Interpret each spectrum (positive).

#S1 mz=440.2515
strong (>30%): 147.0783 244.1328 [C15H18NO2+ (loss of C5H16N4O4)]
medium (5-30%): 86.0964 [C5H12N+] 97.0269 130.0479 136.0765 [C8H10NO+] 169.1380 188.0676 [C6H10N3O4+] 211.1531 [C10H19N4O+] 213.0879 [C9H13N2O4+] 245.1325 298.1373 [C13H20N3O5+ (loss of C7H14N2O)] 327.1623 332.2315
Assignment: Likely formula C20H33N5O6 ([M+H]+, ion C20H34N5O6+). Eluted at 81 s.
Chance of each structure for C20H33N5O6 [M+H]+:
CC(C)C(NC(=O)C1CCCN1)C(=O)N1CCCC1C(=O)NC(CCC(N)=O)C(=O)O (in silico), p=24%
none of these, p=76%

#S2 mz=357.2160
strong (>30%): 147.0758 [C5H11N2O3+] 244.1304
medium (5-30%): 70.0667 [C4H8N+] 86.0962 [C5H12N+] 130.0522 227.1007 [C10H15N2O4+ (loss of C6H14N2O)] 245.1331
weak (<5%): 84.0838 102.0500 148.0760 183.1484 [C10H19N2O+ (loss of C6H10N2O4)] 211.1483 226.1257 246.1338
Assignment: Likely formula C16H28N4O5 ([M+H]+, ion C16H29N4O5+). Eluted at 104 s.
Chance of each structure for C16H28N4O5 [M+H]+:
Ile-Pro-Gln, CCC(C)C(N)C(=O)N1CCCC1C(=O)NC(CCC(N)=O)C(=O)O, p=12%
Leu-Pro-Gln, CC(C)CC(N)C(=O)N1CCCC1C(=O)NC(CCC(N)=O)C(=O)O, p=8%
none of these, p=80%

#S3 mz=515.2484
strong (>30%): 302.1374
medium (5-30%): 127.0849 141.1019 [C7H13N2O+] 148.0625 [C6H6N5+] 155.0838 [C12H11+] 186.1245 [C8H16N3O2+] 187.1295 201.1188 205.0841 214.1129 303.1398
weak (<5%): 256.1021 257.1276 [C15H17N2O2+] 411.1745
Assignment: Likely formula C21H34N6O9 ([M+H]+, ion C21H35N6O9+). Class: Carboxylic acids and derivatives. Eluted at 108 s.
Chance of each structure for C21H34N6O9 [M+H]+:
CC(C)C(NC(=O)C(N)CC(N)=O)C(=O)N1CCCC1C(=O)NCC(=O)NC(CCC(=O)O)C(=O)O (in silico), p=21%
none of these, p=79%

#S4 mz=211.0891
strong (>30%): 168.0689 183.0914 [C12H11N2+ (loss of CO)] 196.0638 211.0875 [C13H11N2O+ precursor]
medium (5-30%): 169.0715 182.0815 197.0701
weak (<5%): 110.0713 155.0652 167.0642 184.0957 193.0761
Assignment: Pyocyanin, C[n+]1c2ccccc2nc2c([O-])cccc21; C13H10N2O, [M+H]+. No standard was run. Class: Diazanaphthalenes. Eluted at 112 s.
Chance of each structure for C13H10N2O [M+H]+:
Pyocyanin, C[n+]1c2ccccc2nc2c([O-])cccc21, p=90%
none of these, p=10%

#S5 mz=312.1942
strong (>30%): 213.1230 [C10H17N2O3+ (loss of C5H9NO)]
medium (5-30%): 70.0658 [C4H8N+] 72.0780 84.0564 [C3H6N3+] 98.0616 [C5H8NO+] 110.0701 [C5H8N3+] 116.0727 125.0665 156.0737 169.1376 207.1195 214.1271 215.1397 [C10H19N2O3+ (loss of C5H7NO)] 245.1381
Assignment: Val-pro-pro, CC(C)C(N)C(=O)N1CCCC1C(=O)N1CCCC1C(=O)O or a close isomer (C15H25N3O4, [M+H]+). Class: Polypeptides. Eluted at 112 s.
Chance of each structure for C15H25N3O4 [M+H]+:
Val-pro-pro, CC(C)C(N)C(=O)N1CCCC1C(=O)N1CCCC1C(=O)O, p=94%
none of these, p=6%

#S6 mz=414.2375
strong (>30%): 147.0771 [C5H11N2O3+] 244.1294 [C10H18N3O4+ (loss of C8H14N2O2)]
medium (5-30%): 70.0630 130.0505 [C5H8NO3+] 143.1182 [C7H15N2O+] 213.1259 226.1211 227.1037 [C10H15N2O4+ (loss of C8H17N3O2)] 245.1288
weak (<5%): 86.0963 183.1524 187.0721 198.1232 214.1275
Assignment: Likely formula C18H31N5O6 ([M+H]+, ion C18H32N5O6+). Class: Polypeptides. Eluted at 116 s.
Chance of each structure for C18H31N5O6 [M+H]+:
CCC(C)C(NC(=O)CN)C(=O)N1CCCC1C(=O)NC(CCC(N)=O)C(=O)O (in silico), p=11%
CC(C)CC(NC(=O)CN)C(=O)N1CCCC1C(=O)NC(CCC(N)=O)C(=O)O (in silico), p=5%
none of these, p=84%

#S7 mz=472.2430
strong (>30%): 180.1136 [C9H14N3O+] 181.0993 183.1133 [C9H15N2O2+] 199.1077 [C9H15N2O3+] 208.1079 [C10H14N3O2+] 209.0889 [C5H13N4O5+] 229.1195 [C10H17N2O4+] 355.1614 [C15H23N4O6+ (loss of C5H11NO2)] 454.2345 [C20H32N5O7+ (loss of H2O)]
medium (5-30%): 102.0565 [C4H8NO2+] 227.1070 [C15H15O2+] 261.1337 338.1316 455.2373
Assignment: Likely formula C20H33N5O8 ([M+H]+, ion C20H34N5O8+). Eluted at 117 s.
Chance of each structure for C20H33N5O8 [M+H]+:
CC(C)C(NC(=O)C(CCC(=O)O)NC(=O)C1CCCN1C(=O)C(N)CCC(N)=O)C(=O)O (in silico), p=17%
none of these, p=83%

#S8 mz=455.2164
strong (>30%): 215.1398 [C10H19N2O3+]
medium (5-30%): 70.0652 [C4H8N+] 84.0445 [C4H6NO+] 167.0845 [C13H11+] 195.0761 [C9H11N2O3+] 213.0893 216.1412
weak (<5%): 85.0819 169.1412 227.0897 241.0845 244.1737 270.0925 292.1397
Assignment: Ion formula C20H31N4O8+; adduct and structure open. Class: Polypeptides. Eluted at 122 s.

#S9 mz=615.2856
strong (>30%): 247.1115 369.1736
medium (5-30%): 129.1042 150.0576 [C5H12NO2S+] 181.0961 [C9H13N2O2+] 209.0894 215.1427 [C15H19O+] 222.1248 240.1358 248.1145 351.1643 615.2831 [C26H43N6O9S+ precursor]
weak (<5%): 139.0889 358.1402
Assignment: Likely formula C26H42N6O9S ([M+H]+, ion C26H43N6O9S+). Eluted at 122 s.
Chance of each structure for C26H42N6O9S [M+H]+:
CSCCC(NC(=O)C1CCCN1C(=O)C(CCC(=O)O)NC(=O)C(CCCCN)NC(=O)C1CCC(=O)N1)C(=O)O (in silico), p=22%
none of these, p=78%

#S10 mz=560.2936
strong (>30%): 217.1183 [C9H17N2O4+] 231.0986 [C9H15N2O5+]
medium (5-30%): 70.0664 [C4H8N+] 140.0685 199.1070 [C9H15N2O3+] 203.1039 [C8H15N2O4+] 204.1101 213.0770 218.1232 227.0992 [C5H15N4O6+] 229.1575 [C16H21O+] 245.1182 [C15H17O3+] 246.1228 330.2028
Assignment: Likely formula C24H41N5O10 ([M+H]+, ion C24H42N5O10+). Class: Polypeptides. Eluted at 133 s.
Chance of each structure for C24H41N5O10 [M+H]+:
CCC(C)C(NC(=O)C(CCC(=O)O)NC(=O)C(N)C(C)O)C(=O)N1CCCC1C(=O)NC(C(=O)O)C(C)O (in silico), p=10%
CC(C)CC(NC(=O)C(CCC(=O)O)NC(=O)C(N)C(C)O)C(=O)N1CCCC1C(=O)NC(C(=O)O)C(C)O (in silico), p=4%
none of these, p=86%

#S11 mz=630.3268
strong (>30%): 244.1293
medium (5-30%): 147.0763 [C5H11N2O3+] 227.1031 240.1354 245.1341 369.1953 387.2030 391.1944 630.3202 [C30H44N7O8+ precursor]
weak (<5%): 120.0844 129.1005 222.1245 [C11H16N3O2+] 392.2025 484.2511
Assignment: Likely formula C30H43N7O8 ([M+H]+, ion C30H44N7O8+). Class: Polypeptides. Eluted at 135 s.
Chance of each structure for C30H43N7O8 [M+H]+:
NCCCCC(NC(=O)C1CCC(=O)N1)C(=O)NC(Cc1ccccc1)C(=O)N1CCCC1C(=O)NC(CCC(N)=O)C(=O)O (in silico), p=22%
none of these, p=78%

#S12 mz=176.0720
strong (>30%): 159.0669
medium (5-30%): 103.0531 [C8H7+ (loss of C2H3NO2)] 104.0521 120.0443 [C7H6NO+ (loss of C3H4O)] 130.0651 [C9H8N+ (loss of CH2O2)] 134.0541 158.0620 160.0678 176.0686 [C10H10NO2+ precursor]
weak (<5%): 102.0501 115.0467 116.0470 131.0732 174.0976
Assignment: Likely formula C10H9NO2 ([M+H]+, ion C10H10NO2+). Eluted at 140 s.
Chance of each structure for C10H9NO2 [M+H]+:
Cc1cc(O)c2ccccc2[n+]1[O-] (in silico), p=18%
none of these, p=82%

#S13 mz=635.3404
strong (>30%): 217.1209 314.1729
medium (5-30%): 84.0389 218.1243 229.1497 296.1574 315.1712 341.1873 342.1773 391.2120 419.2375 483.1956 512.2789 [C28H38N3O6+ (loss of C2H9N3O3)] 536.2119
Assignment: Ion formula C30H47N6O9+; adduct and structure open. This ion alone may not settle the call. Eluted at 144 s.

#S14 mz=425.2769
strong (>30%): 169.1337 [C9H17N2O+] 183.1505 [C10H19N2O+] 197.1282 [C10H17N2O2+] 211.1439 [C11H19N2O2+]
medium (5-30%): 70.0647 [C4H8N+] 116.0707 [C5H10NO2+] 140.1138 170.1326 184.1548 198.1320 212.1509 215.1376 [C10H19N2O3+] 229.1589 [C16H21O+ (loss of C5H16N4O4)] 312.1883 [C15H26N3O4+ (loss of C6H11NO)]
Assignment: Likely formula C21H36N4O5 ([M+H]+, ion C21H37N4O5+). Eluted at 150 s.
Chance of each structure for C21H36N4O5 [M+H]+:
CC(C)CC(N)C(=O)N1CCCC1C(=O)NC(C(=O)N1CCCC1C(=O)O)C(C)C (in silico), p=14%
CCC(C)C(N)C(=O)N1CCCC1C(=O)NC(C(=O)N1CCCC1C(=O)O)C(C)C (in silico), p=4%
none of these, p=82%

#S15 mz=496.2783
strong (>30%): 183.1498 [C10H19N2O+] 266.1126 [C12H16N3O4+]
medium (5-30%): 70.0664 [C4H8N+] 121.0857 [C5H13O3+] 169.0579 183.0752 [C8H11N2O3+] 211.1429 [C11H19N2O2+] 213.0927 [C14H13O2+] 238.1172 259.0953 267.1140 314.1781 318.1520 351.2002
Assignment: Ion formula C23H38N5O7+; adduct and structure open. This ion alone may not settle the call. Eluted at 150 s.

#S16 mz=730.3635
strong (>30%): 244.1668 730.3618 [C35H52N7O8S+ precursor]
medium (5-30%): 147.1122 [C6H15N2O2+] 167.0789 217.1327 [C13H17N2O+] 226.1565 245.1615 [C10H21N4O3+] 340.1330 391.2340 459.2015 488.2845
weak (<5%): 243.0732 487.2010 489.2883
Assignment: Likely formula C35H51N7O8S ([M+H]+, ion C35H52N7O8S+). Class: Polypeptides. Eluted at 162 s.
Chance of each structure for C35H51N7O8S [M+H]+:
CSCCC(NC(=O)C1CCC(=O)N1)C(=O)N1CCCC1C(=O)NC(Cc1ccccc1)C(=O)N1CCCC1C(=O)NC(CCCCN)C(=O)O (in silico), p=22%
none of these, p=78%

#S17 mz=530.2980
strong (>30%): 229.1548 [C11H21N2O3+]
medium (5-30%): 70.0652 [C4H8N+] 120.0800 [C8H10N+] 121.0786 127.0835 155.0833 [C7H11N2O2+] 183.1441 217.1362 230.1619 [C9H20N5O2+] 245.1289 [C14H17N2O2+] 286.1740 383.2233 393.2278 530.2960 [C27H40N5O6+ precursor]
Assignment: Likely formula C27H39N5O6 ([M+H]+, ion C27H40N5O6+). Class: Polypeptides. Eluted at 162 s.
Chance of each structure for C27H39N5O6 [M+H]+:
CCC(C)C(NC(=O)C1CCCN1C(=O)CNC(=O)C1CCCN1C(=O)C(N)Cc1ccccc1)C(=O)O, p=38%
CC(C)CC(NC(=O)C1CCCN1C(=O)CNC(=O)C1CCCN1C(=O)C(N)Cc1ccccc1)C(=O)O (in silico), p=12%
none of these, p=50%

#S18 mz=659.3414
strong (>30%): 169.0947 227.1062 344.1800
medium (5-30%): 141.1031 [C7H13N2O+] 199.1087 [C9H15N2O3+] 200.1074 [C13H14NO+] 217.1388 [C7H17N6O2+] 244.1330 [C15H18NO2+] 245.1170 247.1362 316.1658 345.1841 346.1730 491.2430
Assignment: Likely formula C32H46N6O9 ([M+H]+, ion C32H47N6O9+). Class: Carboxylic acids and derivatives. Eluted at 162 s.
Chance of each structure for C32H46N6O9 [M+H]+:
CC(N)C(=O)N1CCCC1C(=O)NC(Cc1ccccc1)C(=O)N1CCCC1C(=O)NC(CCC(=O)O)C(=O)NC(C(=O)O)C(C)C (in silico), p=22%
none of these, p=78%

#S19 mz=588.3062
strong (>30%): 199.1090 [C9H15N2O3+] 227.1019 [C10H15N2O4+] 344.1794
medium (5-30%): 213.0806 [C4H13N4O6+] 217.1348 [C13H17N2O+] 218.1358 228.1031 229.1154 [C5H17N4O6+] 245.1313 247.1266 [C10H19N2O5+] 282.1566 345.1776 346.1924 491.2448 [C24H35N4O7+ (loss of C5H7NO)]
Assignment: Likely formula C29H41N5O8 ([M+H]+, ion C29H42N5O8+). Class: Polypeptides. Eluted at 165 s.
Chance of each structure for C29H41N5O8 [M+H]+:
CC(C)C(NC(=O)C(CCC(=O)O)NC(=O)C1CCCN1C(=O)C(Cc1ccccc1)NC(=O)C1CCCN1)C(=O)O (in silico), p=18%
CC(C)C(NC(=O)C(CCC(=O)O)NC(=O)C1CCCN1C(=O)C1CCCN1C(=O)C(N)Cc1ccccc1)C(=O)O (in silico), p=3%
none of these, p=79%

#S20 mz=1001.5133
strong (>30%): 230.1149 233.1282 252.1342 261.1236 337.2249 338.2307 365.2191 594.3293 1001.5032 [C50H69N10O12+ precursor]
medium (5-30%): 155.0838 [C12H11+] 476.2430 595.3292 741.3929 772.4037
Assignment: Likely formula C50H68N10O12 ([M+H]+, ion C50H69N10O12+). Eluted at 175 s.
Chance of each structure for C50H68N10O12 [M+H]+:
CCC(C)C(NC(=O)C1CCCN1C(=O)CNC(=O)C1CCCN1C(=O)C(Cc1ccccc1)NC(=O)C1CCCN1C(=O)C(N)Cc1ccc(O)cc1)C(=O)N1CCCC1C(=O)NC(CC(N)=O)C(=O)O, p=48%
none of these, p=52%

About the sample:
Source: Pseudomonas aeruginosa
Instrument: microTOF LC
Study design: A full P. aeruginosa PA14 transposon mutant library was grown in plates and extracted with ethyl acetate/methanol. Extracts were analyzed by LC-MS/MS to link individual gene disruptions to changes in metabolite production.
Strain: PA14
Extract: ethyl acetate/methanol
Genotype: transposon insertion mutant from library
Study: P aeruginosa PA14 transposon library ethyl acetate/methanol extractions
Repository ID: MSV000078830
